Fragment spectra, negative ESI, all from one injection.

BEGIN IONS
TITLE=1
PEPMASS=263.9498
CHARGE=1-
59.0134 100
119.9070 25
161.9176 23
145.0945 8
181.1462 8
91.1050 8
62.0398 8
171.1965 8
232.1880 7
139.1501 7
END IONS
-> No confident match or formula. Elutes at 5.9 min. Energy setting: 35.

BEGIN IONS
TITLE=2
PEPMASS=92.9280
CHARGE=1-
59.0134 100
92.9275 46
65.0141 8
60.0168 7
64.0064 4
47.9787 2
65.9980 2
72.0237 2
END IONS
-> Not annotated. Elutes at 6.3 min. Energy setting: 35.

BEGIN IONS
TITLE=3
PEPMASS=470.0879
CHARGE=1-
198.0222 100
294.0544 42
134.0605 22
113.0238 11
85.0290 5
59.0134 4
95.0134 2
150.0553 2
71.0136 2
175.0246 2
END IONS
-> C18H20N3O10S-; most likely C18H21N3O10S as [M-H]-. No structure assigned. Likely class: Organooxygen compounds. Elutes at 6.0 min. Energy setting: 35.
Ranked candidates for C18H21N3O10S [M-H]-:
CC(=O)Nc1ccc(S(=O)(=O)N(c2cc(C)on2)C2OC(C(=O)O)C(O)C(O)C2O)cc1 (in silico): 12%
something else: 88%
Peak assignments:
59.0134: C2H3O2-
85.0290: C4H5O2-
113.0238: C5H5O3-
134.0605: C8H8NO-
198.0222: C8H8NO3S-
294.0544: C12H12N3O4S- (C6H8O6 lost)

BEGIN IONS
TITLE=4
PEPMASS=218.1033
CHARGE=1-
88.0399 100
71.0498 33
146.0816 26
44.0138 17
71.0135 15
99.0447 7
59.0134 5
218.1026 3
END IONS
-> pantothenic acid, C9H17NO5, [M-H]-, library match (level 2). SMILES CC(C)(CO)C(O)C(=O)NCCC(=O)O No standard was run, so an isomer is possible. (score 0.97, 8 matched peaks). Elutes at 6.5 min. Energy setting: 35.
Peak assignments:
44.0138: CH2NO- (C8H14O4 lost)
59.0134: C2H3O2- acetate or sugar cross-ring ion
71.0135: C3H3O2- (C6H13NO3 lost)
71.0498: C4H7O- (piece *C(C)(C)CO)
88.0399: C3H6NO2- (C6H10O3 lost)
99.0447: C5H7O2- (C4H9NO3 lost)
146.0816: C6H12NO3- (piece *NC(=O)C(O)C(C)(C)CO)
218.1026: C9H16NO5- precursor

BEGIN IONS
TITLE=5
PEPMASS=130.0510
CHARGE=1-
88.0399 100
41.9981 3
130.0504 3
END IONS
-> The ion is C5H8NO3-. Elutes at 6.5 min. Energy setting: 35.
Peak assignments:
88.0399: C3H6NO2- (C2H2O lost)
130.0504: C5H8NO3- precursor

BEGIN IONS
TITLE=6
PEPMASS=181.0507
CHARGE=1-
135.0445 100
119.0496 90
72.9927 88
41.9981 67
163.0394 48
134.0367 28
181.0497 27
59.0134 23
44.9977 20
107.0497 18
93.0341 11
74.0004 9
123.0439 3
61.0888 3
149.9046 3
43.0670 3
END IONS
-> [M-H]- of C9H10O4. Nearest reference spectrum Hydroxyphenyllactic acid, O=C(O)C(O)Cc1ccc(O)cc1; the fit is partial, so an isomer is as likely. The spectrum does not separate it from 4-Hydroxyphenyllactic acid (CC(O)(C(=O)O)c1ccc(O)cc1). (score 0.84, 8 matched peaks). Elutes at 5.9 min. Energy setting: 35.
Peak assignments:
44.9977: CHO2- (C8H8O2 lost)
72.9927: C2HO3- (C7H8O lost)
93.0341: C6H5O- (C3H4O3 lost)
107.0497: C7H7O- (C2H2O3 lost)
119.0496: C8H7O- (CH2O3 lost)
134.0367: C8H6O2-•
135.0445: C8H7O2- (CH2O2 lost)
163.0394: C9H7O3- (H2O lost)
181.0497: C9H9O4- precursor

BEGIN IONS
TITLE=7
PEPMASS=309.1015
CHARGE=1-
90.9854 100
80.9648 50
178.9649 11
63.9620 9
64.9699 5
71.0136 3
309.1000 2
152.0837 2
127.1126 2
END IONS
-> C12H21O7S-; most likely C12H22O7S as [M-H]-. No structure assigned. Likely class: Fatty Acyls. Elutes at 5.9 min. Energy setting: 35.
Ranked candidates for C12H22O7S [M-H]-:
4-(2-ethylhexoxy)-4-oxo-2-sulfobutanoic acid, CCCCC(CC)COC(=O)CC(C(=O)O)S(=O)(=O)O: 16%
4-(2-ethylhexoxy)-4-oxo-3-sulfobutanoic acid, CCCCC(CC)COC(=O)C(CC(=O)O)S(=O)(=O)O: 12%
4-octoxy-4-oxo-3-sulfobutanoic acid, CCCCCCCCOC(=O)C(CC(=O)O)S(=O)(=O)O: 8%
4-octan-2-yloxy-4-oxo-3-sulfobutanoic acid, CCCCCCC(C)OC(=O)C(CC(=O)O)S(=O)(=O)O: 5%
something else: 59%
Peak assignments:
64.9699: HO2S-
80.9648: HO3S-
90.9854: C2H3O2S-
178.9649: C4H3O6S- (C8H18O lost)
309.1000: C12H21O7S- precursor

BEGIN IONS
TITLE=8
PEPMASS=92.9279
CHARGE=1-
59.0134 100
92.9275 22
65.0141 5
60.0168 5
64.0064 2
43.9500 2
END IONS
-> No annotation. Elutes at 6.5 min. Energy setting: 35.

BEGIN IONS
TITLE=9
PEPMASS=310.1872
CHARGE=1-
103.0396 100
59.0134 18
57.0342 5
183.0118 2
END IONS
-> Ion formula probably C13H28NO7-. Elutes at 5.8 min. Energy setting: 35.
Peak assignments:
57.0342: C3H5O-
59.0134: C2H3O2-
103.0396: C4H7O3-

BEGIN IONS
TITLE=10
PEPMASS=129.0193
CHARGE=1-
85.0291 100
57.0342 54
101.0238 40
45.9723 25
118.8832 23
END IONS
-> C5H5O4-; most likely C5H6O4 as [M-H]-. No structure assigned. Elutes at 6.0 min. Energy setting: 35.
Ranked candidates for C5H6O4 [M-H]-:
Acetylpyruvic acid, CC(=O)CC(=O)C(=O)O: 38%
2,5-dioxopentanoic acid, O=CCCC(=O)C(=O)O: 13%
something else: 49%
Peak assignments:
57.0342: C3H5O- (C2O3 lost)
85.0291: C4H5O2- (CO2 lost)
101.0238: C4H5O3- (CO lost)

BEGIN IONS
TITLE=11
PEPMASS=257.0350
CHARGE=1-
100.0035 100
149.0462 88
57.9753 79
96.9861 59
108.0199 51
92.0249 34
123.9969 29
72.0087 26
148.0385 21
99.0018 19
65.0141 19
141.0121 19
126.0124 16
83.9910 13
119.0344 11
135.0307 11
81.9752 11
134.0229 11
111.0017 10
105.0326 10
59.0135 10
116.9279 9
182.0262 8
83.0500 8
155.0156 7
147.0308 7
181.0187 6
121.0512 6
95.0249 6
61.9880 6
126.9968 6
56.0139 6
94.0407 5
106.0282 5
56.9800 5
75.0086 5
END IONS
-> C8H9N4O4S-; most likely C8H10N4O4S as [M-H]-. No structure assigned. Likely class: Carboxylic acids and derivatives. Elutes at 6.5 min. Energy setting: 35.
Ranked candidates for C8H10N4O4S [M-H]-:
CON=C(C(=O)NCC(=O)O)c1csc(N)n1 (in silico): 16%
something else: 84%
Peak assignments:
56.0139: C2H2NO-
56.9800: C2HS-
57.9753: CNS- (C7H9N3O4 lost)
59.0135: C2H3O2- (C6H6N4O2S lost)
65.0141: C3HN2- (C5H8N2O4S lost)
72.0087: C2H2NO2- (C6H7N3O2S lost)
75.0086: C2H3O3- (C6H6N4OS lost)
81.9752: C3NS- (C5H9N3O4 lost)
83.0500: C5H7O- (C3H2N4O3S lost)
83.9910: C3H2NS- (C5H7N3O4 lost)
92.0249: C4H2N3- (C4H7NO4S lost)
94.0407: C4H4N3- (C4H5NO4S lost)
95.0249: C4H3N2O- (C4H6N2O3S lost)
96.9861: C3HN2S- (C5H8N2O4 lost)
99.0018: C3H3N2S- (C5H6N2O4 lost)
100.0035: C3H2NO3- (C5H7N3OS lost)
105.0326: C5H3N3-•
108.0199: C4H2N3O- (C4H7NO3S lost)
111.0017: C4H3N2S- (C4H6N2O4 lost)
119.0344: C4H7O4- (C4H2N4S lost)
121.0512: C5H5N4- (C3H4O4S lost)
123.9969: C4H2N3S- (C4H7NO4 lost)
126.0124: C4H4N3S- (C4H5NO4 lost)
126.9968: C4H3N2OS- (C4H6N2O3 lost)
135.0307: C5H3N4O- (C3H6O3S lost)
141.0121: C5H5N2OS- (C3H4N2O3 lost)
148.0385: C6H4N4O-•
149.0462: C6H5N4O- (C2H4O3S lost)
181.0187: C6H5N4OS- (C2H4O3 lost)

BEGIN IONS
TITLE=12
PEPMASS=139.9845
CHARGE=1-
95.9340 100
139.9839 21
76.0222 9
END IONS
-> C2H6NO2S2-; most likely C2H7NO2S2 as [M-H]-. No structure assigned. Elutes at 5.9 min. Energy setting: 35.
Ranked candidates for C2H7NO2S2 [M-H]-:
Thiotaurine, NCCS(=O)(O)=S: 22%
[hydroxysulfonothioyl(methyl)amino]methane, CN(C)S(=O)(O)=S: 6%
something else: 72%
Peak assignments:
76.0222: C2H6NS- (O2S lost)
139.9839: C2H6NO2S2- precursor

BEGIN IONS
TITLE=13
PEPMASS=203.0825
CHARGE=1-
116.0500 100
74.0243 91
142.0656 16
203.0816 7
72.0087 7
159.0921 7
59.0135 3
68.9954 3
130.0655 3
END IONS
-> Level 2: Tryptophan | C11H12N2O2 | [M-H]- | NC(Cc1c[nH]c2ccccc12)C(=O)O Stereochemistry is not determined. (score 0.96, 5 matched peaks). Elutes at 6.5 min. Energy setting: 35.
Peak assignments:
72.0087: C2H2NO2- (C9H9N lost)
74.0243: C2H4NO2- glycinate
116.0500: C8H6N- (piece *c1c[nH]c2ccccc12)
142.0656: C10H8N- (CH3NO2 lost)
159.0921: C10H11N2- (CO2 lost)
203.0816: C11H11N2O2- precursor

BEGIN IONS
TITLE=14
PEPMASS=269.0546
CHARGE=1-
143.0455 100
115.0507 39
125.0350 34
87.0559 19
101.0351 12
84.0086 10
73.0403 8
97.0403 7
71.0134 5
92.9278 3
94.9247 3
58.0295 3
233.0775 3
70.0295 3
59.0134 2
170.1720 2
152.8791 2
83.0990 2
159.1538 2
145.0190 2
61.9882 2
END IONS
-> C8H14ClN2O6-; most likely C8H14N2O6 as [M+Cl]-. No structure assigned. Elutes at 6.2 min. Energy setting: 35.
Ranked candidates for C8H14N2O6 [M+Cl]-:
O=CNCC(=O)NC1OC(CO)C(O)C1O: 25%
O=CNCC(=O)NC1OCC(O)C(O)C1O (in silico): 10%
NC(=O)CN(C=O)C1OC(CO)C(O)C1O: 6%
something else: 59%
Peak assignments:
71.0134: C3H3O2- (C5H11ClN2O4 lost)
73.0403: C2H5N2O- (C6H9ClO5 lost)
84.0086: C3H2NO2- (C5H12ClNO4 lost)
87.0559: C3H7N2O- (C5H7ClO5 lost)
97.0403: C4H5N2O- (C4H9ClO5 lost)
101.0351: C3H5N2O2- (C5H9ClO4 lost)
115.0507: C4H7N2O2- (C4H7ClO4 lost)
125.0350: C5H5N2O2- (C3H9ClO4 lost)
143.0455: C5H7N2O3- (C3H7ClO3 lost)

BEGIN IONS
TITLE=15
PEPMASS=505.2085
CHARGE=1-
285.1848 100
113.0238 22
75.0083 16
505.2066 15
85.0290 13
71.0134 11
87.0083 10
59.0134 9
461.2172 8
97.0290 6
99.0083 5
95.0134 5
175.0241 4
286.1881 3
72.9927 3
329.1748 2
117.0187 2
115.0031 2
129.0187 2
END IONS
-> C26H33O10-; most likely C26H34O10 as [M-H]-. No structure assigned. Elutes at 5.9 min. Energy setting: 35.
Peak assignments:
59.0134: C2H3O2-
71.0134: C3H3O2-
75.0083: C2H3O3-
85.0290: C4H5O2-
87.0083: C3H3O3-
95.0134: C5H3O2-
97.0290: C5H5O2-
99.0083: C4H3O3-
113.0238: C5H5O3-
175.0241: C6H7O6-
285.1848: C19H25O2-
461.2172: C25H33O8- (CO2 lost)
505.2066: C26H33O10- precursor

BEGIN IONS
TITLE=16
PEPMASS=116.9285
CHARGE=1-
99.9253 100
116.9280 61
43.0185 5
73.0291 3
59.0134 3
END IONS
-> No annotation. Elutes at 6.5 min. Energy setting: 35.

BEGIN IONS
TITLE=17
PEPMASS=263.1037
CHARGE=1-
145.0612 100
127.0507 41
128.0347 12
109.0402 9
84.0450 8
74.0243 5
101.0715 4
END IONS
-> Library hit: Phenylacetylglutamine; C13H16N2O4; [M-H]-; N=C(O)CCC(N=C(O)Cc1ccccc1)C(=O)O. Stereochemistry is not determined. Elutes at 6.1 min. Energy setting: 35.
Peak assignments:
74.0243: C2H4NO2- glycinate
84.0450: C4H6NO- (C9H9NO3 lost)
101.0715: C4H9N2O- (C9H6O3 lost)
109.0402: C5H5N2O- (C8H10O3 lost)
127.0507: C5H7N2O2- (C8H8O2 lost)
128.0347: C5H6NO3- (piece *C(CCC(=N)O)C(=O)O)
145.0612: C5H9N2O3- (C8H6O lost)

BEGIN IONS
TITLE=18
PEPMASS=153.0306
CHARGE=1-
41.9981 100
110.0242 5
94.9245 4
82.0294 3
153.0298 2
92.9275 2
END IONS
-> The ion is C6H5N2O3-. Elutes at 6.3 min. Energy setting: 35.
Peak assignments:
41.9981: CNO- (C5H5NO2 lost)
110.0242: C5H4NO2- (HNCO lost)
153.0298: C6H5N2O3- precursor

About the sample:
Species: Homo sapiens
Acquired on: Thermo Orbitrap Fusion Lumos Tribrid
Preparation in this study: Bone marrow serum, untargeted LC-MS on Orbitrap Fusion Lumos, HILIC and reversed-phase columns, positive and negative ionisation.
Sample metadata: material: bone marrow serum; time: day 28 after CAR T infusion; method: HILIC negative; treatment: CD19 CAR T cell therapy; clinical group: leukemia, short-term responder to CD19 CAR T therapy
Title: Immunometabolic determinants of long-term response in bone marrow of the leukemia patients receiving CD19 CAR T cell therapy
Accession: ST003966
